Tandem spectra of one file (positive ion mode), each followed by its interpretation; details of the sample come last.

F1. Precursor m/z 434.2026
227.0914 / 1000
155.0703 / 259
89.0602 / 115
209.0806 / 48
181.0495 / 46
Likely formula C19H28O10 ([M+NH4]+, ion C19H32NO10+). (p = 0.87). tR 217 s.
Fragment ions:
- 89.0602 C4H9O2+
- 155.0703 C8H11O3+
- 181.0495 C9H9O4+
- 209.0806 C11H13O4+
- 227.0914 C11H15O5+

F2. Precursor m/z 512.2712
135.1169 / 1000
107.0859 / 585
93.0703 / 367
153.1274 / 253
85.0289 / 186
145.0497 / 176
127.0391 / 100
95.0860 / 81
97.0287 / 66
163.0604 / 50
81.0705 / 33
Likely formula C22H38O12 ([M+NH4]+, ion C22H42NO12+). Class: Prenol lipids. (p = 0.99). tR 226 s.
Fragment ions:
- 85.0289 C4H5O2+
- 93.0703 C7H9+
- 95.0860 C7H11+
- 97.0287 C5H5O2+
- 107.0859 C8H11+
- 127.0391 C6H7O3+
- 135.1169 C10H15+
- 145.0497 C6H9O4+
- 153.1274 C10H17O+
- 163.0604 C6H11O5+

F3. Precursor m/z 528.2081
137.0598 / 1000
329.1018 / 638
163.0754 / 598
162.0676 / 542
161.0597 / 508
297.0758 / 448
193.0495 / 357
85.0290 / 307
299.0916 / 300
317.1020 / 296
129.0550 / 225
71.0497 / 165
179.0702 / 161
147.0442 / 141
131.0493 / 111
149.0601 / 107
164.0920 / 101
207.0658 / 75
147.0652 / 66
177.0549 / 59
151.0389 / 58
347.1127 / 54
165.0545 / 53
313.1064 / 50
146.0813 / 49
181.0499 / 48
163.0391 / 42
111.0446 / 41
Likely formula C24H30O12 ([M+NH4]+, ion C24H34NO12+). Class: Lignan glycosides. (p = 0.99). tR 230 s.
Candidates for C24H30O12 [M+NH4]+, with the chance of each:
- COc1cc(C(=O)O)ccc1OC(CO)C(O)c1ccc(OC2OC(C)C(O)C(O)C2O)c(OC)c1 (in silico) 10%
- something else 90%
Fragment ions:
- 71.0497 C4H7O+
- 85.0290 C4H5O2+
- 111.0446 C6H7O2+
- 129.0550 C6H9O3+
- 131.0493 C9H7O+
- 137.0598 C8H9O2+
- 147.0442 C9H7O2+
- 147.0652 C6H11O4+
- 149.0601 C9H9O2+
- 151.0389 C8H7O3+
- 161.0597 C10H9O2+
- 162.0676 C10H10O2+•
- 163.0391 C9H7O3+
- 163.0754 C10H11O2+
- 164.0920 C6H14NO4+
- 165.0545 C9H9O3+
- 177.0549 C10H9O3+
- 179.0702 C10H11O3+
- 181.0499 C9H9O4+
- 193.0495 C10H9O4+
- 207.0658 C11H11O4+
- 317.1020 C17H17O6+
- 347.1127 C18H19O7+

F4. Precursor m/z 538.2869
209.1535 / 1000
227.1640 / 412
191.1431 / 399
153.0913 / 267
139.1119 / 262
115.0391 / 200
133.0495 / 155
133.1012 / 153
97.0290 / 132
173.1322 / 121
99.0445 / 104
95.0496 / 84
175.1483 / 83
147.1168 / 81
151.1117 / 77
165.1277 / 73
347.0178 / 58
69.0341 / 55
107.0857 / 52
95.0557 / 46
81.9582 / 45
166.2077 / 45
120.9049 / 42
Likely formula C24H40O12 ([M+NH4]+, ion C24H44NO12+). (p = 0.95). tR 226 s.
Fragment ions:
- 69.0341 C4H5O+
- 95.0496 C6H7O+
- 97.0290 C5H5O2+
- 99.0445 C5H7O2+
- 107.0857 C8H11+
- 115.0391 C5H7O3+
- 133.0495 C5H9O4+
- 133.1012 C10H13+
- 139.1119 C9H15O+
- 147.1168 C11H15+
- 151.1117 C10H15O+
- 153.0913 C9H13O2+
- 165.1277 C11H17O+
- 173.1322 C13H17+
- 175.1483 C13H19+
- 191.1431 C13H19O+
- 209.1535 C13H21O2+
- 227.1640 C13H23O3+

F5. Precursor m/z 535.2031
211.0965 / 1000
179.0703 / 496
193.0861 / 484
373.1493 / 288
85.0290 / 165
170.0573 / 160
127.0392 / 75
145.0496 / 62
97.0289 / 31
Likely formula C23H34O14 ([M+H]+, ion C23H35O14+). Class: Organooxygen compounds. (p = 0.96). tR 219 s.
Candidates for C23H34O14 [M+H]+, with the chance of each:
- C=CCc1cc(OC)c(OC2OC(CO)C(O)C(O)C2O)c(OC)c1OC1OC(CO)C(O)C(O)C1O (in silico) 12%
- something else 88%
Fragment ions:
- 85.0290 C4H5O2+
- 127.0392 C6H7O3+
- 145.0496 C6H9O4+
- 170.0573 C8H10O4+•
- 179.0703 C10H11O3+
- 193.0861 C11H13O3+
- 211.0965 C11H15O4+
- 373.1493 C17H25O9+

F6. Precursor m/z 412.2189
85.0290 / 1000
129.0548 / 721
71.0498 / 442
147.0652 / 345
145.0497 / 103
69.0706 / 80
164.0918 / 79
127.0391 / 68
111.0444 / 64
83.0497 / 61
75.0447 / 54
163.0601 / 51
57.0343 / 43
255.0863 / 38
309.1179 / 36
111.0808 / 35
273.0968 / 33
Likely formula C17H30O10 ([M+NH4]+, ion C17H34NO10+). (p = 0.99). tR 223 s.
Candidates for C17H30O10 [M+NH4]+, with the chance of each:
- C=C(C)CCOC1OC(COC2OC(C)C(O)C(O)C2O)C(O)C(O)C1O (in silico) 11%
- C=CC(C)(C)OC1OC(COC2OC(C)C(O)C(O)C2O)C(O)C(O)C1O 6%
- C=C(C)CCOC1OC(CO)C(O)C(O)C1OC1OC(C)C(O)C(O)C1O (in silico) 4%
- something else 79%
Fragment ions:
- 57.0343 C3H5O+
- 69.0706 C5H9+
- 71.0498 C4H7O+
- 75.0447 C3H7O2+
- 83.0497 C5H7O+
- 85.0290 C4H5O2+
- 111.0444 C6H7O2+
- 127.0391 C6H7O3+
- 129.0548 C6H9O3+
- 145.0497 C6H9O4+
- 147.0652 C6H11O4+
- 163.0601 C6H11O5+
- 164.0918 C6H14NO4+

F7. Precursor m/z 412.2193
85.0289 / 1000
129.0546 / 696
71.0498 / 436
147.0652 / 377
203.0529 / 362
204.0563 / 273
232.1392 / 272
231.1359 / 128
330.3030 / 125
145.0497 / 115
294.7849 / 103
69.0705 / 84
Likely formula C17H30O10 ([M+NH4]+, ion C17H34NO10+). (p = 0.94). tR 225 s.
Candidates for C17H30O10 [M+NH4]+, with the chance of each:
- C=C(C)CCOC1OC(COC2OC(C)C(O)C(O)C2O)C(O)C(O)C1O (in silico) 11%
- C=CC(C)(C)OC1OC(COC2OC(C)C(O)C(O)C2O)C(O)C(O)C1O 6%
- C=C(C)CCOC1OC(CO)C(O)C(O)C1OC1OC(C)C(O)C(O)C1O (in silico) 4%
- something else 79%
Fragment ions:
- 69.0705 C5H9+
- 71.0498 C4H7O+
- 85.0289 C4H5O2+
- 129.0546 C6H9O3+
- 145.0497 C6H9O4+
- 147.0652 C6H11O4+
- 204.0563 C15H8O+•

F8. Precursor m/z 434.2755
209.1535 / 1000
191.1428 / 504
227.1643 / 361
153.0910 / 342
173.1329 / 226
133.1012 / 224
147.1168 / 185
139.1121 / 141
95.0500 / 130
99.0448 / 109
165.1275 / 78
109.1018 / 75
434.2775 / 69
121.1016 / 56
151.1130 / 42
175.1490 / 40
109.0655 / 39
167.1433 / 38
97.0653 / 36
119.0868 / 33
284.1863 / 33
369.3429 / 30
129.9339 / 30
Likely formula C21H36O8 ([M+NH4]+, ion C21H40NO8+). (p = 0.94). tR 228 s.
Fragment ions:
- 95.0500 C6H7O+
- 99.0448 C5H7O2+
- 109.1018 C8H13+
- 121.1016 C9H13+
- 133.1012 C10H13+
- 139.1121 C9H15O+
- 147.1168 C11H15+
- 153.0910 C9H13O2+
- 165.1275 C11H17O+
- 173.1329 C13H17+
- 191.1428 C13H19O+
- 209.1535 C13H21O2+
- 227.1643 C13H23O3+
- 434.2775 C21H40NO8+ precursor

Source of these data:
Species: Phormium tenax
Acquired on: Orbitrap Fusion
Setting: botanical garden, adult live plants
Material: leaf
Data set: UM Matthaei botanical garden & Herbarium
